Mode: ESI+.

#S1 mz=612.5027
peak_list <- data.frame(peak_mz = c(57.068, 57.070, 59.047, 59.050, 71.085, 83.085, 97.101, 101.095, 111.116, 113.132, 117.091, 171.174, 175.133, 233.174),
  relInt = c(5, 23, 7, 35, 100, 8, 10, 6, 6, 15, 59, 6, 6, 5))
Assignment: Likely formula C32H66O9 ([M+NH4]+, ion C32H70NO9+). Likely class: Organooxygen compounds. Confidence 0.95. tR 11.0 min.
Annotated peaks: 57.070 = C4H9+ | 59.050 = C3H7O+ | 71.085 = C5H11+ | 83.085 = C6H11+ | 97.101 = C7H13+ | 101.095 = C6H13O+ | 111.116 = C8H15+ | 113.132 = C8H17+ | 117.091 = C6H13O2+ | 171.174 = C11H23O+ | 175.133 = C9H19O3+ | 233.174 = C12H25O4+
Structure candidates for C32H66O9 [M+NH4]+, most likely first: CCCCCCCCOCC(C)OCC(C)OCC(C)OCC(C)OCC(C)OCC(C)OCC(C)OCC(C)O (in silico), p=0.11 | CCCCC(CC)COCC(C)OCC(C)OCC(C)OCC(C)OCC(C)OCC(C)OCC(C)OCC(C)O (in silico), p=0.05 | other, p=0.84

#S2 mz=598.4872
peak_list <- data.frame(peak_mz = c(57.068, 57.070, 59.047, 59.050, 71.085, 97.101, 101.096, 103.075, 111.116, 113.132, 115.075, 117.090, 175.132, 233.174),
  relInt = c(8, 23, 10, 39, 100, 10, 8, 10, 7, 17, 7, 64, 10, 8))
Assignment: Likely formula C31H64O9 ([M+NH4]+, ion C31H68NO9+). Confidence 0.95. tR 10.7 min.
Annotated peaks: 57.070 = C4H9+ | 59.050 = C3H7O+ | 71.085 = C5H11+ | 97.101 = C7H13+ | 101.096 = C6H13O+ | 103.075 = C5H11O2+ | 111.116 = C8H15+ | 113.132 = C8H17+ | 115.075 = C6H11O2+ | 117.090 = C6H13O2+ | 175.132 = C9H19O3+ | 233.174 = C12H25O4+

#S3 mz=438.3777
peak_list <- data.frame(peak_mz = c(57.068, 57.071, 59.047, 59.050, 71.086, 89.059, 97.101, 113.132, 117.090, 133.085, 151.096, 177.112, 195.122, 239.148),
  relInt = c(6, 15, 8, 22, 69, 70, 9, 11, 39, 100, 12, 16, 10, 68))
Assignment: Likely formula C23H48O6 ([M+NH4]+, ion C23H52NO6+). Confidence 0.94. tR 10.4 min.
Annotated peaks: 59.050 = C3H7O+ | 71.086 = C5H11+ | 97.101 = C7H13+ | 113.132 = C8H17+ | 117.090 = C6H13O2+ | 151.096 = C6H15O4+ | 195.122 = C8H19O5+ | 239.148 = C10H23O6+
Structure candidates for C23H48O6 [M+NH4]+, most likely first: 2-[2-[2-[2-(2-tridecoxyethoxy)ethoxy]ethoxy]ethoxy]ethanol, CCCCCCCCCCCCCOCCOCCOCCOCCOCCO, p=0.30 | other, p=0.70

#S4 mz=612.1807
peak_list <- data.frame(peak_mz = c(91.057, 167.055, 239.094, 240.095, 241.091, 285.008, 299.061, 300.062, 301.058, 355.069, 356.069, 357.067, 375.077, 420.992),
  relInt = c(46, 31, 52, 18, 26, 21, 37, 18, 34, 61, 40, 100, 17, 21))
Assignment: No annotation. tR 13.7 min.

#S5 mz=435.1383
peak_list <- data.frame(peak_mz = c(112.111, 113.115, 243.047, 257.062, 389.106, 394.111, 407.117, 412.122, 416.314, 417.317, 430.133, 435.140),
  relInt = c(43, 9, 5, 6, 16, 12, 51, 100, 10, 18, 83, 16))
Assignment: Unknown. tR 9.0 min.

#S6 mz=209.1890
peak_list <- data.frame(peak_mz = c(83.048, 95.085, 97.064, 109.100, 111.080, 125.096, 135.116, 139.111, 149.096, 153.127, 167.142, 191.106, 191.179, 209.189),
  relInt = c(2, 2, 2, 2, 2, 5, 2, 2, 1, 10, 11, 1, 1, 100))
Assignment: Composition C14H25O+; not identified further. Likely class: Organooxygen compounds. Confidence 1.00. tR 9.5 min.
Annotated peaks: 83.048 = C5H7O+ | 95.085 = C7H11+ | 97.064 = C6H9O+ | 109.100 = C8H13+ | 111.080 = C7H11O+ | 125.096 = C8H13O+ | 135.116 = C10H15+ | 139.111 = C9H15O+ | 153.127 = C10H17O+ | 167.142 = C11H19O+ | 191.179 = C14H23+ | 209.189 = C14H25O+ (precursor)

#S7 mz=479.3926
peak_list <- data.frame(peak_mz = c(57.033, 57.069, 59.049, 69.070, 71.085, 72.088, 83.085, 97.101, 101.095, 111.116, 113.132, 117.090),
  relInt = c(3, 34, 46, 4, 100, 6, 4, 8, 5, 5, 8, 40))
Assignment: Composition C26H55O7+; not identified further. Likely class: Organooxygen compounds. Confidence 0.98. tR 10.6 min.
Annotated peaks: 57.069 = C4H9+ | 59.049 = C3H7O+ | 69.070 = C5H9+ | 71.085 = C5H11+ | 83.085 = C6H11+ | 97.101 = C7H13+ | 101.095 = C6H13O+ | 111.116 = C8H15+ | 113.132 = C8H17+ | 117.090 = C6H13O2+

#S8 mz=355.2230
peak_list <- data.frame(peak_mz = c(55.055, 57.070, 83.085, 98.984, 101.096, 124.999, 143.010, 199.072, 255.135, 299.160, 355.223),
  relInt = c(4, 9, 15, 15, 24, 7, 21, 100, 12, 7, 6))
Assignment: Likely formula C16H35O6P ([M+H]+, ion C16H36O6P+). Confidence 0.99. tR 9.5 min.
Annotated peaks: 57.070 = C4H9+ | 83.085 = C6H11+ | 98.984 = H4O4P+ | 101.096 = C6H13O+ | 124.999 = C2H6O4P+ | 143.010 = C2H8O5P+ | 199.072 = C6H16O5P+ | 255.135 = C10H24O5P+ | 299.160 = C12H28O6P+ | 355.223 = C16H36O6P+ (precursor)
Structure candidates for C16H35O6P [M+H]+, most likely first: CCCCOCCOP(=O)(OCCCC)OCCOCCCC (in silico), p=0.22 | other, p=0.78

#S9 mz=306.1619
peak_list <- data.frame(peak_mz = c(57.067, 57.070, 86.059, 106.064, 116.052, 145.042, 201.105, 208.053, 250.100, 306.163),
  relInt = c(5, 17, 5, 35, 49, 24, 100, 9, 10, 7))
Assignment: Putatively buprofezin (C16H23N3OS, [M+H]+): CC(C)N1C(=O)N(c2ccccc2)CSC1=NC(C)(C)C. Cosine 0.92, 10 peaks. tR 8.8 min.
Annotated peaks: 86.059 = C4H8NO+ | 106.064 = C7H8N+ | 116.052 = C5H10NS+ | 145.042 = C5H9N2OS+ | 201.105 = C9H17N2OS+ | 208.053 = C9H10N3OS+ | 250.100 = C12H16N3OS+ (*N=C1SCN(c2ccccc2)C(=O)N1C(C)C) | 306.163 = C16H24N3OS+ (precursor)

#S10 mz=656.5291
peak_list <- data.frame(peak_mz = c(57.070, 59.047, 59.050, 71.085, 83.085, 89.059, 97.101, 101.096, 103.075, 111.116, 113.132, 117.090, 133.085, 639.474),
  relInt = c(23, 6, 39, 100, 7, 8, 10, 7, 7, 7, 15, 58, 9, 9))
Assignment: Likely formula C34H70O10 ([M+NH4]+, ion C34H74NO10+). Likely class: Organooxygen compounds. Confidence 0.94. tR 10.9 min.
Annotated peaks: 57.070 = C4H9+ | 59.050 = C3H7O+ | 71.085 = C5H11+ | 83.085 = C6H11+ | 97.101 = C7H13+ | 101.096 = C6H13O+ | 103.075 = C5H11O2+ | 111.116 = C8H15+ | 113.132 = C8H17+ | 117.090 = C6H13O2+

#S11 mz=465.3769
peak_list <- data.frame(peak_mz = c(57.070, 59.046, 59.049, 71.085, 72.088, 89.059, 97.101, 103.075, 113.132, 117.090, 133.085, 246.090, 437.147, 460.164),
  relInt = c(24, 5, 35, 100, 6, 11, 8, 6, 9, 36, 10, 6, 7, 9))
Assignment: Composition C25H53O7+; not identified further. Another ion of the same compound would help confirm this. Confidence 0.91. tR 10.3 min.
Annotated peaks: 57.070 = C4H9+ | 59.049 = C3H7O+ | 71.085 = C5H11+ | 97.101 = C7H13+ | 103.075 = C5H11O2+ | 113.132 = C8H17+ | 117.090 = C6H13O2+

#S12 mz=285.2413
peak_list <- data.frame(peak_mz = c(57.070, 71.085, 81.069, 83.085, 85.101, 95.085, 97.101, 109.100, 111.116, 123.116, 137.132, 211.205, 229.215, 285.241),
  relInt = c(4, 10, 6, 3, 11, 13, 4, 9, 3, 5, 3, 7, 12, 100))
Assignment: Composition C17H33O3+; not identified further. Confidence 1.00. tR 9.0 min.
Annotated peaks: 57.070 = C4H9+ | 71.085 = C5H11+ | 81.069 = C6H9+ | 83.085 = C6H11+ | 85.101 = C6H13+ | 95.085 = C7H11+ | 97.101 = C7H13+ | 109.100 = C8H13+ | 111.116 = C8H15+ | 123.116 = C9H15+ | 137.132 = C10H17+ | 211.205 = C14H27O+ | 229.215 = C14H29O2+ | 285.241 = C17H33O3+ (precursor)

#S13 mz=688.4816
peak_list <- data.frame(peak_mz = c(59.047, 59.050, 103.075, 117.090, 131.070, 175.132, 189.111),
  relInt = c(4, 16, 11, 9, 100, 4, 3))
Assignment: Likely formula C33H66O13 ([M+NH4]+, ion C33H70NO13+). Confidence 0.97. tR 8.7 min.
Annotated peaks: 59.050 = C3H7O+ | 103.075 = C5H11O2+ | 117.090 = C6H13O2+ | 131.070 = C6H11O3+
Structure candidates for C33H66O13 [M+NH4]+, most likely first: CC(O)COC(C)COC(C)COC(C)COC(C)COC(C)COC(C)COC(C)COC(C)COC(C)COC(C)C(=O)O (in silico), p=0.12 | CC(O)COC(C)COC(C)COC(C)COC(C)COC(C)COC(C)COC(C)COC(C)COC(C)COCCC(=O)O, p=0.06 | other, p=0.82

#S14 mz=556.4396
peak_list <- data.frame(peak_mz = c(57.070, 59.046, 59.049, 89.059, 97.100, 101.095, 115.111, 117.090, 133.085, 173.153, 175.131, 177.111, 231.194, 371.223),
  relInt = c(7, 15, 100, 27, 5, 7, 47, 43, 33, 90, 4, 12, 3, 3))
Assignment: Likely formula C28H58O9 ([M+NH4]+, ion C28H62NO9+). Confidence 0.99. tR 9.8 min.
Annotated peaks: 57.070 = C4H9+ | 59.049 = C3H7O+ | 89.059 = C4H9O2+ | 97.100 = C7H13+ | 101.095 = C6H13O+ | 115.111 = C7H15O+ | 117.090 = C6H13O2+ | 133.085 = C6H13O3+ | 173.153 = C10H21O2+ | 177.111 = C8H17O4+
Structure candidates for C28H58O9 [M+NH4]+, most likely first: Octaethylene glycol monododecyl ether, CCCCCCCCCCCCOCCOCCOCCOCCOCCOCCOCCOCCO, p=0.30 | CCCCCCOCCOCCOCCOCCOCCOCCOCCOCCOCCCCCC, p=0.05 | CCCCOCC(C)OCC(C)OCC(C)OCC(C)OCC(C)OCC(C)OCC(C)OCC(C)O, p=0.03 | other, p=0.62

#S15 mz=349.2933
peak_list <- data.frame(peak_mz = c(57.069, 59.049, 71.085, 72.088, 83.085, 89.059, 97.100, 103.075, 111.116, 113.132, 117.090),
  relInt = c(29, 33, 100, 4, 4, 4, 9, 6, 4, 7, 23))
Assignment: Likely formula C19H40O5 ([M+H]+, ion C19H41O5+). Likely class: Organooxygen compounds. Confidence 0.99. tR 9.8 min.
Annotated peaks: 57.069 = C4H9+ | 59.049 = C3H7O+ | 71.085 = C5H11+ | 97.100 = C7H13+ | 103.075 = C5H11O2+ | 113.132 = C8H17+ | 117.090 = C6H13O2+

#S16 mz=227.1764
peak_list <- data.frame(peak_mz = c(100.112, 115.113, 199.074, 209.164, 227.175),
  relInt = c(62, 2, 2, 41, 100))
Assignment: No confident match or formula. tR 15.6 min.

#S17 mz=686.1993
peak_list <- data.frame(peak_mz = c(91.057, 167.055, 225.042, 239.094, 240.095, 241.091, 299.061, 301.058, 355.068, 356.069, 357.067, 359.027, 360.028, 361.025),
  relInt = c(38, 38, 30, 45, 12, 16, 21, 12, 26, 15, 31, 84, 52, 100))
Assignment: Not annotated. tR 12.1 min.

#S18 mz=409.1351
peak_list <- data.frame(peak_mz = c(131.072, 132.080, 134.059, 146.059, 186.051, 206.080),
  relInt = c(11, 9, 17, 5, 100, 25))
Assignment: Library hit: Trifloxystrobin; C20H19F3N2O4; [M+H]+; CON=C(C(=O)OC)c1ccccc1CON=C(C)c1cccc(C(F)(F)F)c1. (Benzenoids > Benzene and substituted derivatives). tR 9.6 min.
Annotated peaks: 131.072 = C9H9N+• | 132.080 = C9H10N+ | 134.059 = C8H8NO+ | 146.059 = C9H8NO+ | 186.051 = C9H7F3N+ (*N=C(C)c1cccc(C(F)(F)F)c1) | 206.080 = C11H12NO3+ (*Cc1ccccc1C(=NOC)C(=O)OC)

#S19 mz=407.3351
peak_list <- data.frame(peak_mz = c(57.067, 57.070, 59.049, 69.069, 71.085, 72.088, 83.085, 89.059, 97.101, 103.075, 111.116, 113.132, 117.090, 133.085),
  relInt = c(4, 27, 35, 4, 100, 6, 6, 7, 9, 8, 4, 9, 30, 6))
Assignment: Likely formula C22H46O6 ([M+H]+, ion C22H47O6+). Likely class: Organooxygen compounds. Confidence 0.96. tR 10.1 min.
Annotated peaks: 57.070 = C4H9+ | 59.049 = C3H7O+ | 71.085 = C5H11+ | 83.085 = C6H11+ | 97.101 = C7H13+ | 103.075 = C5H11O2+ | 113.132 = C8H17+ | 117.090 = C6H13O2+

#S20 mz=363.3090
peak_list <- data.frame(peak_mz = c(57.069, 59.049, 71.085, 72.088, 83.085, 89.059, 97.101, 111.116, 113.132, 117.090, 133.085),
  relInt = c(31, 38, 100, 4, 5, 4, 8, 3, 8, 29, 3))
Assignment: Likely formula C20H42O5 ([M+H]+, ion C20H43O5+). Likely class: Organooxygen compounds. Confidence 0.99. tR 10.1 min.
Annotated peaks: 57.069 = C4H9+ | 59.049 = C3H7O+ | 71.085 = C5H11+ | 83.085 = C6H11+ | 97.101 = C7H13+ | 113.132 = C8H17+ | 117.090 = C6H13O2+
Structure candidates for C20H42O5 [M+H]+, most likely first: CCCCC(CC)COCC(C)OCC(C)OCC(C)OCC(C)O, p=0.17 | CCCCCCCCOCC(C)OCC(C)OCC(C)OCC(C)O, p=0.14 | 3,6,9,12-Tetraoxatetracosan-1-ol, CCCCCCCCCCCCOCCOCCOCCOCCO, p=0.07 | 2-[2-[2-(2-octoxypropoxy)propoxy]propoxy]propan-1-ol, CCCCCCCCOC(C)COC(C)COC(C)COC(C)CO, p=0.04 | CCCCC(CC)COC(C)COC(C)COC(C)COC(C)CO, p=0.03 | other, p=0.55

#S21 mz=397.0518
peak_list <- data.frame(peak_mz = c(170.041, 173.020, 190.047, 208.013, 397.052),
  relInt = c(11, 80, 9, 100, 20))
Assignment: Fluopyram, O=C(NCCc1ncc(C(F)(F)F)cc1Cl)c1ccccc1C(F)(F)F; C16H11ClF6N2O, [M+H]+. No standard was run. Likely class: Benzene and substituted derivatives. Confidence 0.94. tR 8.6 min.
Annotated peaks: 170.041 = C8H6F2NO+ | 173.020 = C8H4F3O+ (*C(=O)c1ccccc1C(F)(F)F) | 190.047 = C8H7F3NO+ (*NC(=O)c1ccccc1C(F)(F)F) | 208.013 = C8H6ClF3N+ (*CCc1ncc(C(F)(F)F)cc1Cl) | 397.052 = C16H12ClF6N2O+ (precursor)
Structure candidates for C16H11ClF6N2O [M+H]+, most likely first: Fluopyram, O=C(NCCc1ncc(C(F)(F)F)cc1Cl)c1ccccc1C(F)(F)F, p=0.94 | other, p=0.06

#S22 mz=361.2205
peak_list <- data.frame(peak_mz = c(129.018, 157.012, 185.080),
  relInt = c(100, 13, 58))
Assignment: C18H32O7, seen as [M+H]+. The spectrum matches Tributyl citrate, CCCCOC(=O)CC(O)(CC(=O)OCCCC)C(=O)OCCCC (MSI level 2). Isomers are not excluded. tR 9.7 min.
Annotated peaks: 129.018 = C5H5O4+ | 157.012 = C6H5O5+ | 185.080 = C9H13O4+

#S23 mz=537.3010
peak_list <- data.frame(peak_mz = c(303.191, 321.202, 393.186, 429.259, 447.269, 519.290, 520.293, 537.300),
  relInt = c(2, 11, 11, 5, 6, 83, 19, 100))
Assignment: Likely formula C27H46O9 ([M+Na]+, ion C27H46NaO9+). Confidence 0.96. tR 8.6 min.
Annotated peaks: 321.202 = C17H30NaO4+ | 393.186 = C19H30NaO7+ | 429.259 = C24H38NaO5+ | 447.269 = C24H40NaO6+ | 519.290 = C27H44NaO8+ | 537.300 = C27H46NaO9+ (precursor)

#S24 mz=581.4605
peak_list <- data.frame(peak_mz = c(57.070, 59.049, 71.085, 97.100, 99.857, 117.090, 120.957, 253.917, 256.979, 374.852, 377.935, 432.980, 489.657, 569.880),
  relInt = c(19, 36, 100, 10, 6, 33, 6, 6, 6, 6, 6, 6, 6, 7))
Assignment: Composition C31H65O9+; not identified further. Another ion of the same compound would help confirm this. Confidence 0.92. tR 10.7 min.
Annotated peaks: 57.070 = C4H9+ | 59.049 = C3H7O+ | 71.085 = C5H11+ | 97.100 = C7H13+ | 117.090 = C6H13O2+

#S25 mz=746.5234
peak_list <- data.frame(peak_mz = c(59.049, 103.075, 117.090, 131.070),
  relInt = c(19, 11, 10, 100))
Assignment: Likely formula C36H72O14 ([M+NH4]+, ion C36H76NO14+). Confidence 0.91. tR 9.0 min.
Annotated peaks: 59.049 = C3H7O+ | 103.075 = C5H11O2+ | 117.090 = C6H13O2+ | 131.070 = C6H11O3+
Structure candidates for C36H72O14 [M+NH4]+, most likely first: CC(O)COC(C)COC(C)COC(C)COC(C)COC(C)COC(C)COC(C)COC(C)COC(C)COC(C)COCCC(=O)O, p=0.15 | other, p=0.85

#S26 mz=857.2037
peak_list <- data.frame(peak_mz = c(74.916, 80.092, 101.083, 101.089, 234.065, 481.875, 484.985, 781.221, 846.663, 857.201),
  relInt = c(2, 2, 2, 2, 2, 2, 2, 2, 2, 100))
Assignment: Unassigned. tR 12.3 min.

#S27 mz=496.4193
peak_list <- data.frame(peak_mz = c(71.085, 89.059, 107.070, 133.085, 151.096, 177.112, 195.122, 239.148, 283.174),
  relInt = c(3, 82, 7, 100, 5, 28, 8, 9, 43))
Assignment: Likely formula C26H54O7 ([M+NH4]+, ion C26H58NO7+). Confidence 0.91. tR 10.6 min.
Annotated peaks: 107.070 = C4H11O3+ | 151.096 = C6H15O4+ | 195.122 = C8H19O5+ | 239.148 = C10H23O6+ | 283.174 = C12H27O7+
Structure candidates for C26H54O7 [M+NH4]+, most likely first: 3,6,9,12,15,18-Hexaoxadotriacontan-1-ol, CCCCCCCCCCCCCCOCCOCCOCCOCCOCCOCCO, p=0.30 | CCCCCCCCCCCCC(C)OCCOCCOCCOCCOCCOCCO (in silico), p=0.07 | other, p=0.63

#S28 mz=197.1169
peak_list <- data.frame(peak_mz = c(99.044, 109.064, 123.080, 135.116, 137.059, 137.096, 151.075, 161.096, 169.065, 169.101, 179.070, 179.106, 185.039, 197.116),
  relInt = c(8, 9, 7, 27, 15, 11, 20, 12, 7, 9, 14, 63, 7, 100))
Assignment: Likely formula C11H16O3 ([M+H]+, ion C11H17O3+). Confidence 0.93. tR 16.0 min.
Annotated peaks: 99.044 = C5H7O2+ | 109.064 = C7H9O+ | 123.080 = C8H11O+ | 135.116 = C10H15+ | 137.059 = C8H9O2+ | 137.096 = C9H13O+ | 151.075 = C9H11O2+ | 161.096 = C11H13O+ | 179.106 = C11H15O2+ | 197.116 = C11H17O3+ (precursor)
Structure candidates for C11H16O3 [M+H]+, most likely first: Loliolide, CC1(C)CC(O)CC2(C)OC(=O)C=C12, p=0.44 | other, p=0.56

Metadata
Source given for the study: environmental samples
Instrument: LTQ Orbitrap Elite
Study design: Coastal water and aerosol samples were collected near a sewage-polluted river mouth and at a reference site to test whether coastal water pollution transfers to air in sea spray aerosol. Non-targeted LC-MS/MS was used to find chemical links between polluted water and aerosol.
Run details: material: sea spray aerosol on filter
Project: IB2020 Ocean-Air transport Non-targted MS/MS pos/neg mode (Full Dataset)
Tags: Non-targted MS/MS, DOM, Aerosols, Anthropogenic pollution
